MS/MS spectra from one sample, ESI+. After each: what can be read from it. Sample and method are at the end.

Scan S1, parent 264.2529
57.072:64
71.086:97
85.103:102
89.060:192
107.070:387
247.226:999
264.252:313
C14H34NO3+; most likely C14H30O3 as [M+NH4]+. No structure assigned. Retention time: 1.3 min.
Structure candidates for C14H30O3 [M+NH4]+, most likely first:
2-(2-decoxyethoxy)ethanol, CCCCCCCCCCOCCOCCO: 0.42
2-[2-(8-methylnonoxy)ethoxy]ethanol, CC(C)CCCCCCCOCCOCCO: 0.05
2-[2-(3-methylnonoxy)ethoxy]ethanol, CCCCCCC(C)CCOCCOCCO: 0.04
2-[2-(7-methylnonoxy)ethoxy]ethanol, CCC(C)CCCCCCOCCOCCO: 0.03
none of these: 0.46
Peak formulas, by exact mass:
71.086 = C5H11+ loss of C9H23NO3
107.070 = C4H11O3+ loss of C10H23N
247.226 = C14H31O3+ loss of NH3
264.252 = precursor

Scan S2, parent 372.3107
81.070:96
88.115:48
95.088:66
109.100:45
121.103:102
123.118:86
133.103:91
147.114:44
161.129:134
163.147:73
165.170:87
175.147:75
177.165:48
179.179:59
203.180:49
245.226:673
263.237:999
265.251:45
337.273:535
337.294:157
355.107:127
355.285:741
Lipid MG 18:2 (C21H38O4, [M+NH4]+); chains and positions are not fixed. Retention time: 2.3 min.
Peak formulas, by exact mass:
81.070 = C6H9+
123.118 = C9H15+
175.147 = C13H19+ loss of C8H23NO4
203.180 = C15H23+ loss of C6H19NO4
245.226 = C18H29+ loss of C3H13NO4
263.237 = C18H31O+ loss of C3H11NO3
337.273 = C21H37O3+ loss of H2O + NH3
355.285 = C21H39O4+ loss of NH3

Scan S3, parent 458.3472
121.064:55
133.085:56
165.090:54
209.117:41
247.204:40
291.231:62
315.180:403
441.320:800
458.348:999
C25H48NO6+; most likely C25H44O6 as [M+NH4]+. No structure assigned. Likely class: Benzene and substituted derivatives. Retention time: 1.5 min.
Structure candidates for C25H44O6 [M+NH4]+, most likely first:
CCCCCCC(C)(C)c1ccc(OCCOCCOCCOCCOCCO)cc1: 0.50
CCCCCCCCCc1ccc(OCCOCCOCCOCCOCCO)cc1: 0.06
CCC(C)CCC(CC)c1ccc(OCCOCCOCCOCCOCCO)cc1: 0.04
CCCCCC(C)(CC)c1ccc(OCCOCCOCCOCCOCCO)cc1: 0.04
none of these: 0.36
Peak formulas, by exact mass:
121.064 = C8H9O+
209.117 = C12H17O3+
315.180 = C16H27O6+ loss of C9H21N
441.320 = C25H45O6+ loss of NH3
458.348 = precursor

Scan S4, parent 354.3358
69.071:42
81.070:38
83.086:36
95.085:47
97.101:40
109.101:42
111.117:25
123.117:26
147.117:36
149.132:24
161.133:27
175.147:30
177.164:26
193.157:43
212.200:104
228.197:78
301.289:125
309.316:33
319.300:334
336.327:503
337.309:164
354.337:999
Composition C22H44NO2+; not identified further. Retention time: 2.7 min.
Peak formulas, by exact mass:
69.071 = C5H9+
81.070 = C6H9+
83.086 = C6H11+
95.085 = C7H11+
97.101 = C7H13+
109.101 = C8H13+
111.117 = C8H15+
123.117 = C9H15+
147.117 = C11H15+
149.132 = C11H17+
161.133 = C12H17+ loss of C10H27NO2
177.164 = C13H21+ loss of C9H23NO2
212.200 = C13H26NO+ loss of C9H18O
228.197 = C13H26NO2+ loss of C9H18
301.289 = C22H37+ loss of 2 H2O + NH3
309.316 = C21H41O+ loss of CH3NO
319.300 = C22H39O+ loss of H2O + NH3
336.327 = C22H42NO+ loss of H2O
337.309 = C22H41O2+ loss of NH3
354.337 = precursor

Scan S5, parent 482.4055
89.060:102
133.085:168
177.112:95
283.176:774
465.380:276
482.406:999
C25H56NO7+; most likely C25H52O7 as [M+NH4]+. No structure assigned. Retention time: 2.0 min.
Structure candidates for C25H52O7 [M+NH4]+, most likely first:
CCCCCCCCCCCCCOCCOCCOCCOCCOCCOCCO: 0.22
CCCCCCCCCCCC(C)OCCOCCOCCOCCOCCOCCO (in silico): 0.10
none of these: 0.68
Peak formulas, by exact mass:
283.176 = C12H27O7+ loss of C13H29N
465.380 = C25H53O7+ loss of NH3
482.406 = precursor

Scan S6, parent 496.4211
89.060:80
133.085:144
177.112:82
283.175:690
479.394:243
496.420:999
C26H58NO7+; most likely C26H54O7 as [M+NH4]+. No structure assigned. Retention time: 2.5 min.
Structure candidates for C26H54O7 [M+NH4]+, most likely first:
3,6,9,12,15,18-Hexaoxadotriacontan-1-ol, CCCCCCCCCCCCCCOCCOCCOCCOCCOCCOCCO: 0.30
CCCCCCCCCCCCC(C)OCCOCCOCCOCCOCCOCCO (in silico): 0.07
none of these: 0.63
Peak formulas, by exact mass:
283.175 = C12H27O7+
479.394 = C26H55O7+ loss of NH3
496.420 = precursor

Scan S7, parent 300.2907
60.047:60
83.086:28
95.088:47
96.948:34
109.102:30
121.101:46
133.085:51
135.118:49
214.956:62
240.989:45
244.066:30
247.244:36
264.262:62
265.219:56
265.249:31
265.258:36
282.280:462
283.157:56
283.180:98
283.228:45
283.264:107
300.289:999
Composition C18H38NO2+; not identified further. Retention time: 1.4 min.
Peak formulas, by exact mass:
83.086 = C6H11+
121.101 = C9H13+ loss of C9H25NO2
282.280 = C18H36NO+ loss of H2O
283.264 = C18H35O2+ loss of NH3
300.289 = precursor

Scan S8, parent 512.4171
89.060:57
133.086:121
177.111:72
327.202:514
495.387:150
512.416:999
C26H58NO8+; most likely C26H54O8 as [M+NH4]+. No structure assigned. Likely class: Organooxygen compounds. Retention time: 1.6 min.
Structure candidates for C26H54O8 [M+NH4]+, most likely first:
Dodecylheptaglycol, CCCCCCCCCCCCOCCOCCOCCOCCOCCOCCOCCO: 0.18
CCCCCCCCCCC(C)OCCOCCOCCOCCOCCOCCOCCO (in silico): 0.07
CCCCCCCC(CCCC)OCCOCCOCCOCCOCCOCCOCCO: 0.06
none of these: 0.69
Peak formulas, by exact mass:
89.060 = C4H9O2+
133.086 = C6H13O3+
327.202 = C14H31O8+ loss of C12H27N
495.387 = C26H55O8+ loss of NH3
512.416 = precursor

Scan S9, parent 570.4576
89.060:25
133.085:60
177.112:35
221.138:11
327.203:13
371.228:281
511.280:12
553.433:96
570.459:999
C29H64NO9+; most likely C29H60O9 as [M+NH4]+. No structure assigned. Retention time: 2.1 min.
Structure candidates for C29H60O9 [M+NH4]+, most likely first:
CCCCCCCCCCCC(C)OCCOCCOCCOCCOCCOCCOCCOCCO: 0.23
CCCCCCCCCCCCCOCCOCCOCCOCCOCCOCCOCCOCCO: 0.06
CCCCCCC(CCCCCC)OCCOCCOCCOCCOCCOCCOCCOCCO (in silico): 0.03
none of these: 0.68
Peak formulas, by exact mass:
89.060 = C4H9O2+
133.085 = C6H13O3+
177.112 = C8H17O4+
221.138 = C10H21O5+
327.203 = C14H31O8+
371.228 = C16H35O9+ loss of C13H29N
553.433 = C29H61O9+ loss of NH3
570.459 = precursor

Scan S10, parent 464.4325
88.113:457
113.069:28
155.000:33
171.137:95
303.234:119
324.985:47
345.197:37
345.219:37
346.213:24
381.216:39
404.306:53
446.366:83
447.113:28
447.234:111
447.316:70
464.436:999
Unknown. Retention time: 2.2 min.

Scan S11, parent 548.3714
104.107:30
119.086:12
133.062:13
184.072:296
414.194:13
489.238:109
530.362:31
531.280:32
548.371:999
[M+H]+ of LPC 20:2, C28H54NO7P (rule-based lipid annotation). Retention time: 1.8 min.
Peak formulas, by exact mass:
104.107 = C5H14NO+
119.086 = C9H11+
184.072 = C9H12O4+•
530.362 = C28H53NO6P+ loss of H2O
548.371 = precursor

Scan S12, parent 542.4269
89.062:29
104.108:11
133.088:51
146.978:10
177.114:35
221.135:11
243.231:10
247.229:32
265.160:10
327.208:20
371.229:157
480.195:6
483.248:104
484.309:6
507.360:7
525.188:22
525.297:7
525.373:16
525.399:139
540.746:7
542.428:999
Composition C27H60NO9+; not identified further. Likely class: Organooxygen compounds. Retention time: 1.4 min.
Peak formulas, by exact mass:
177.114 = C11H15NO+•
243.231 = C15H31O2+
247.229 = C17H29N+•
371.229 = C16H35O9+ loss of C11H25N
525.399 = C27H57O9+ loss of NH3
542.428 = precursor

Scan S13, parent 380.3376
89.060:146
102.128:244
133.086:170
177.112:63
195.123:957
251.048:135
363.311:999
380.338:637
Composition C20H46NO5+; not identified further. Retention time: 1.9 min.
Peak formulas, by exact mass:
195.123 = C8H19O5+ loss of C12H27N
363.311 = C20H43O5+ loss of NH3
380.338 = precursor

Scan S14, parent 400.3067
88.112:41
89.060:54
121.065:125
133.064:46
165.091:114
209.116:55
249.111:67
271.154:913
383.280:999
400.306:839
Composition C22H42NO5+; not identified further. Likely class: Benzene and substituted derivatives. Retention time: 1.2 min.
Peak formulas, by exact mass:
121.065 = C8H9O+
133.064 = C9H9O+
165.091 = C10H13O2+
209.116 = C12H17O3+ loss of C10H25NO2
271.154 = C14H23O5+ loss of C8H19N
383.280 = C22H39O5+ loss of NH3
400.306 = precursor

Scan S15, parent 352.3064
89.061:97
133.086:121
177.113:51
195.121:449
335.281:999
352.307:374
Composition C18H42NO5+; not identified further. This ion alone may not settle the call. Retention time: 1.1 min.
Peak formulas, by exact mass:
335.281 = C18H39O5+ loss of NH3
352.307 = precursor

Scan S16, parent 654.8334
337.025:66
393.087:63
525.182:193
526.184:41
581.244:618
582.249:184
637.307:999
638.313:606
Unassigned. Retention time: 2.6 min.

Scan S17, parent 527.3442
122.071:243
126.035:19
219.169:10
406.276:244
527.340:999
C30H47N4O2S+; most likely C30H47N4O2S as [M]+. No structure assigned. Retention time: 1.4 min.
Structure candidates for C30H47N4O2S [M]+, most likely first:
CCCCCC=CCC=CCCCCCCCC(=O)OCCc1sc[n+](Cc2cnc(C)nc2N)c1C (in silico): 0.13
CCCCCC=CCC=CCCCCCCCC(=O)Nc1nc(C)ncc1C[n+]1csc(CCO)c1C (in silico): 0.06
none of these: 0.81
Peak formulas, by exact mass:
122.071 = C6H8N3+
527.340 = precursor

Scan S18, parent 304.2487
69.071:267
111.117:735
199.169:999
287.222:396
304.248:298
Composition C16H34NO4+; not identified further. Retention time: 1.6 min.
Peak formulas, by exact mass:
111.117 = C8H15+ loss of C8H19NO4
199.169 = C12H23O2+ loss of C4H11NO2
287.222 = C16H31O4+ loss of NH3
304.248 = precursor

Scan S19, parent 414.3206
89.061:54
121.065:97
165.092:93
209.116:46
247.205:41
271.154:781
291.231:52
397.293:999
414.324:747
C23H44NO5+; most likely C23H40O5 as [M+NH4]+. No structure assigned. Retention time: 1.5 min.
Structure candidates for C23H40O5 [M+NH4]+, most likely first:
CCCCCCC(C)(C)c1ccc(OCCOCCOCCOCCO)cc1: 0.30
none of these: 0.70
Peak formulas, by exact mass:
121.065 = C8H9O+
165.092 = C10H13O2+
271.154 = C14H23O5+ loss of C9H21N
397.293 = C23H41O5+ loss of NH3
414.324 = precursor

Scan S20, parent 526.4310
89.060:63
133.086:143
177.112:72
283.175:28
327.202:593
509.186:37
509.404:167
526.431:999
C27H60NO8+; most likely C27H56O8 as [M+NH4]+. No structure assigned. Retention time: 2.1 min.
Peak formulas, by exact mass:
283.175 = C12H27O7+
327.202 = C14H31O8+ loss of C13H29N
509.404 = C27H57O8+ loss of NH3
526.431 = precursor

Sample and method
Source: Homo sapiens
Genotype: GCKR knockdown (shRNA)
Treatment: BSA-oleate
Strain: HuH-7_Lok
Material: HuH-7_Lok liver cell line cells
Medium: delipidated serum DMEM
Dose: 200 µM oleate for 24 h
Study: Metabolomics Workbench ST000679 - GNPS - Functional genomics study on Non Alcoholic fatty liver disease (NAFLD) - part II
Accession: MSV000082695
